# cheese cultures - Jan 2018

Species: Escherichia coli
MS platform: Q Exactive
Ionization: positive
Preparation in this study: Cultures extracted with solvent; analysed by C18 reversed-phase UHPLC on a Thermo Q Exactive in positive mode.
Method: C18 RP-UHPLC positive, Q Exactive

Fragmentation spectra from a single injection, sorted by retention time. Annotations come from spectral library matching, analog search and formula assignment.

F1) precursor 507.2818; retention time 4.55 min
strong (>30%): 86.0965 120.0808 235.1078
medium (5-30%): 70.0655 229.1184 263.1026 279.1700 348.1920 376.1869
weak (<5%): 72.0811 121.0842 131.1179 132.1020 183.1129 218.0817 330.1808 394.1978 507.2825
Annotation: Ion C25H39N4O7+, likely [M+H]+ of C25H38N4O7; structure open.
Annotated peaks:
m/z 70.0655 C4H8N+
m/z 86.0965 C5H12N+
m/z 120.0808 C8H10N+
m/z 131.1179 C6H15N2O+
m/z 132.1020 C6H14NO2+
m/z 183.1129 C9H15N2O2+
m/z 229.1184 C10H17N2O4+
m/z 235.1078 C12H15N2O3+
m/z 263.1026 C13H15N2O4+
m/z 279.1700 C15H23N2O3+
m/z 330.1808 C18H24N3O3+
m/z 348.1920 C18H26N3O4+
m/z 376.1869 C19H26N3O5+
m/z 394.1978 C19H28N3O6+
m/z 507.2825 precursor

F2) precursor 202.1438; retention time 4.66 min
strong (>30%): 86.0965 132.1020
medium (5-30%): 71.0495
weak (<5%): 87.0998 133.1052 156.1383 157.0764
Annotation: Ion C10H20NO3+, likely [M+H]+ of C10H19NO3; structure open. Likely class: Carboxylic acids and derivatives.
Annotated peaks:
m/z 71.0495 C4H7O+
m/z 86.0965 C5H12N+
m/z 132.1020 C6H14NO2+ loss of C4H6O
m/z 156.1383 C9H18NO+ loss of CH2O2

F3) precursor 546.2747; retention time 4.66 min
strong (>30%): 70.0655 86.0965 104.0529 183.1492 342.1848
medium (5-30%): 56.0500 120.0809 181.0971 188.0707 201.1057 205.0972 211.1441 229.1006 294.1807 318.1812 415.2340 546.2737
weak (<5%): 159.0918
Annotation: Ion C27H40N5O5S+, likely [M+H]+ of C27H39N5O5S; structure open.
Ranked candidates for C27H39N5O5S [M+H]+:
0.08 CSCCC(N)C(=O)N1CCCC1C(=O)NC(CC(C)C)C(=O)NC(Cc1c[nH]c2ccccc12)C(=O)O (in silico)
0.06 CCC(C)C(NC(=O)C1CCCN1C(=O)C(N)CCSC)C(=O)NC(Cc1c[nH]c2ccccc12)C(=O)O (in silico)
0.86 something else
Annotated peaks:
m/z 56.0500 C3H6N+
m/z 70.0655 C4H8N+
m/z 86.0965 C5H12N+
m/z 104.0529 C4H10NS+
m/z 120.0809 C8H10N+
m/z 159.0918 C10H11N2+
m/z 181.0971 C9H13N2O2+
m/z 183.1492 C10H19N2O+
m/z 188.0707 C11H10NO2+
m/z 201.1057 C9H17N2OS+
m/z 205.0972 C11H13N2O2+
m/z 211.1441 C11H19N2O2+
m/z 294.1807 C15H24N3O3+
m/z 318.1812 C17H24N3O3+
m/z 415.2340 C22H31N4O4+
m/z 546.2737 precursor

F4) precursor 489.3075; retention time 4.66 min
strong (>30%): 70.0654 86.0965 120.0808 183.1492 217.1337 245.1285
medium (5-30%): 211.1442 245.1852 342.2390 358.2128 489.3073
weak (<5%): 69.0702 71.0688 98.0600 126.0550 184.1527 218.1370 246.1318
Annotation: Ion C26H41N4O5+, likely [M+H]+ of C26H40N4O5; structure open. Likely class: Polypeptides.
Ranked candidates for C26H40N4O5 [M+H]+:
0.08 CCC(C)C(NC(=O)C(NC(=O)C1CCCN1C(=O)C(N)Cc1ccccc1)C(C)CC)C(=O)O (in silico)
0.04 CCC(C)C(NC(=O)C1CCCN1C(=O)C(N)Cc1ccccc1)C(=O)NC(CC(C)C)C(=O)O (in silico)
0.03 CCC(C)C(NC(=O)C(CC(C)C)NC(=O)C1CCCN1C(=O)C(N)Cc1ccccc1)C(=O)O (in silico)
0.85 something else
Annotated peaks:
m/z 70.0654 C4H8N+
m/z 86.0965 C5H12N+
m/z 120.0808 C8H10N+
m/z 183.1492 C10H19N2O+
m/z 211.1442 C11H19N2O2+
m/z 217.1337 C13H17N2O+
m/z 245.1285 C14H17N2O2+
m/z 245.1852 C12H25N2O3+
m/z 342.2390 C17H32N3O4+
m/z 358.2128 C20H28N3O3+
m/z 489.3073 precursor

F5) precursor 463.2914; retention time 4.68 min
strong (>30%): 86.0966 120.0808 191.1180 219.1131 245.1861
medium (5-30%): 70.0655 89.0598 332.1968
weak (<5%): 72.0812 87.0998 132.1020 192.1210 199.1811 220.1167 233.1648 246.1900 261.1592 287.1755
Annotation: Ion C24H39N4O5+, likely [M+H]+ of C24H38N4O5; structure open.
Ranked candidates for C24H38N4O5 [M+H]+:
0.14 CC(C)CC(NC(=O)C(CC(C)C)NC(=O)C(Cc1ccccc1)NC(=O)C(C)N)C(=O)O (in silico)
0.04 CCC(C)C(NC(=O)C(CC(C)C)NC(=O)C(Cc1ccccc1)NC(=O)C(C)N)C(=O)O (in silico)
0.82 something else
Annotated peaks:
m/z 70.0655 C4H8N+
m/z 86.0966 C5H12N+
m/z 120.0808 C8H10N+
m/z 191.1180 C11H15N2O+
m/z 219.1131 C12H15N2O2+
m/z 245.1861 C12H25N2O3+
m/z 332.1968 C18H26N3O3+

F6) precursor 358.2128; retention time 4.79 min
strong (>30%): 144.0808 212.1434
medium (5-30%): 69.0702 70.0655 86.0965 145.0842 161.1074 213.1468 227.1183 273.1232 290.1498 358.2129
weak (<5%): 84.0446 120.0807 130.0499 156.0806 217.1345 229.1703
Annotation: Ion formula C20H28N3O3+; adduct and structure open.
Annotated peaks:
m/z 69.0702 C5H9+
m/z 70.0655 C4H8N+
m/z 84.0446 C4H6NO+
m/z 86.0965 C5H12N+
m/z 144.0808 C10H10N+
m/z 161.1074 C10H13N2+
m/z 212.1434 C15H18N+
m/z 227.1183 C14H15N2O+
m/z 229.1703 C15H21N2+
m/z 273.1232 C15H17N2O3+ loss of C5H11N
m/z 290.1498 C15H20N3O3+ loss of C5H8
m/z 358.2129 precursor

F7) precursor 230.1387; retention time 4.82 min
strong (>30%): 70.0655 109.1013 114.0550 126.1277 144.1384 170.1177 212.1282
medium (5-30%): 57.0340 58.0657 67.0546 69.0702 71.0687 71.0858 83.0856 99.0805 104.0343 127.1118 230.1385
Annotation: Ion formula C11H20NO4+; adduct and structure open.
Annotated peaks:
m/z 57.0340 C3H5O+
m/z 58.0657 C3H8N+
m/z 67.0546 C5H7+
m/z 69.0702 C5H9+
m/z 70.0655 C4H8N+
m/z 71.0858 C5H11+
m/z 83.0856 C6H11+
m/z 99.0805 C6H11O+
m/z 104.0343 C3H6NO3+
m/z 109.1013 C8H13+
m/z 114.0550 C5H8NO2+
m/z 126.1277 C8H16N+
m/z 127.1118 C8H15O+
m/z 144.1384 C8H18NO+ loss of C3H2O3
m/z 170.1177 C9H16NO2+ loss of C2H4O2
m/z 212.1282 C11H18NO3+ loss of H2O
m/z 230.1385 precursor

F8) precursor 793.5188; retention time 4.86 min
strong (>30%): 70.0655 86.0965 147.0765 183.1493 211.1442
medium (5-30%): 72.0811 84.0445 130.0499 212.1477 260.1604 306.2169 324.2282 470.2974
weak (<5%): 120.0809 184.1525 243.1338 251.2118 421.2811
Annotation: Ion C39H69N8O9+, likely [M+H]+ of C39H68N8O9; structure open. Likely class: Polypeptides.
Annotated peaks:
m/z 70.0655 C4H8N+
m/z 72.0811 C4H10N+
m/z 84.0445 C4H6NO+
m/z 86.0965 C5H12N+
m/z 120.0809 C8H10N+
m/z 130.0499 C5H8NO3+
m/z 147.0765 C5H11N2O3+
m/z 183.1493 C10H19N2O+
m/z 211.1442 C11H19N2O2+
m/z 260.1604 C11H22N3O4+
m/z 306.2169 C17H28N3O2+
m/z 324.2282 C17H30N3O3+
m/z 470.2974 C22H40N5O6+

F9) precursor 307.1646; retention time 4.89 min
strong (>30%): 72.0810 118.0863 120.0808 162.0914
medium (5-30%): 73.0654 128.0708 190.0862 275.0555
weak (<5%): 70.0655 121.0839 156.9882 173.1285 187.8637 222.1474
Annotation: Ion C16H23N2O4+, likely [M+H]+ of C16H22N2O4; structure open. Likely class: Carboxylic acids and derivatives.
Ranked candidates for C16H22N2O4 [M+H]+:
0.30 acetyl-phenylalanylvaline, CC(=O)NC(Cc1ccccc1)C(=O)NC(C(=O)O)C(C)C
0.70 something else
Annotated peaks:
m/z 72.0810 C4H10N+
m/z 73.0654 C4H9O+
m/z 118.0863 C5H12NO2+
m/z 120.0808 C8H10N+
m/z 128.0708 C6H10NO2+
m/z 162.0914 C10H12NO+
m/z 190.0862 C11H12NO2+

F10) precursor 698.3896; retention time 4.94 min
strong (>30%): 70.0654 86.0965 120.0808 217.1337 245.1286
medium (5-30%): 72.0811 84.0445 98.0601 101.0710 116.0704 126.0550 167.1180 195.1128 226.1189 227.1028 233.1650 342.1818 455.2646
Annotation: Ion C35H52N7O8+, likely [M+H]+ of C35H51N7O8; structure open.
Ranked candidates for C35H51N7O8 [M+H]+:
0.11 CC(C)CC(NC(=O)C(Cc1ccccc1)NC(=O)C1CCCN1C(=O)C1CCCN1)C(=O)NC(CCC(N)=O)C(=O)N1CCCC1C(=O)O (in silico)
0.04 CCC(C)C(NC(=O)C(Cc1ccccc1)NC(=O)C1CCCN1C(=O)C1CCCN1)C(=O)NC(CCC(N)=O)C(=O)N1CCCC1C(=O)O (in silico)
0.85 something else
Annotated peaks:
m/z 70.0654 C4H8N+
m/z 72.0811 C4H10N+
m/z 84.0445 C4H6NO+
m/z 86.0965 C5H12N+
m/z 98.0601 C5H8NO+
m/z 101.0710 C4H9N2O+
m/z 116.0704 C5H10NO2+
m/z 120.0808 C8H10N+
m/z 126.0550 C6H8NO2+
m/z 167.1180 C9H15N2O+
m/z 195.1128 C10H15N2O2+
m/z 217.1337 C13H17N2O+
m/z 226.1189 C10H16N3O3+
m/z 227.1028 C10H15N2O4+
m/z 233.1650 C14H21N2O+
m/z 245.1286 C14H17N2O2+
m/z 342.1818 C19H24N3O3+

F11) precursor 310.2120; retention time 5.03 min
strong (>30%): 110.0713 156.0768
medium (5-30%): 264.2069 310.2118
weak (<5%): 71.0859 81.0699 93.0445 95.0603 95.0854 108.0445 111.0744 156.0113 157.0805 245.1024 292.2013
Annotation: C16H27N3O3, seen as [M+H]+. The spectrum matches C10:0 N-Acyl Histidine, C(=O)(O)C(Cc1c[nH]cn1)NC(=O)CCCCCCCCC (MSI level 2). The spectrum does not separate it from His-C10:0 (CCCCCCCCCC(=O)NC(Cc1ncc[nH]1)C(=O)O).
Annotated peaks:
m/z 71.0859 C5H11+
m/z 81.0699 C6H9+
m/z 93.0445 C5H5N2+
m/z 95.0603 C5H7N2+
m/z 95.0854 C7H11+
m/z 110.0713 C5H8N3+
m/z 156.0768 C6H10N3O2+
m/z 264.2069 C15H26N3O+ loss of CH2O2
m/z 292.2013 C16H26N3O2+ loss of H2O
m/z 310.2118 precursor

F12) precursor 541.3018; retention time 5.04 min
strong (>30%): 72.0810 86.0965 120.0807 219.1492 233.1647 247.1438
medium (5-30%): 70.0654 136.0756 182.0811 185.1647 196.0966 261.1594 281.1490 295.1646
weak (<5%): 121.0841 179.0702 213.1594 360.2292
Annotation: Ion C29H41N4O6+, likely [M+H]+ of C29H40N4O6; structure open.
Ranked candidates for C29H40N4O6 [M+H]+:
0.17 CCC(C)C(N)C(=O)NC(Cc1ccccc1)C(=O)NC(C(=O)NC(Cc1ccc(O)cc1)C(=O)O)C(C)C (in silico)
0.83 something else
Annotated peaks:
m/z 70.0654 C4H8N+
m/z 72.0810 C4H10N+
m/z 86.0965 C5H12N+
m/z 120.0807 C8H10N+
m/z 136.0756 C8H10NO+
m/z 179.0702 C10H11O3+
m/z 182.0811 C9H12NO3+
m/z 185.1647 C10H21N2O+
m/z 196.0966 C10H14NO3+
m/z 213.1594 C11H21N2O2+
m/z 219.1492 C13H19N2O+
m/z 233.1647 C14H21N2O+
m/z 247.1438 C14H19N2O2+
m/z 261.1594 C15H21N2O2+
m/z 281.1490 C14H21N2O4+
m/z 295.1646 C15H23N2O4+
m/z 360.2292 C20H30N3O3+
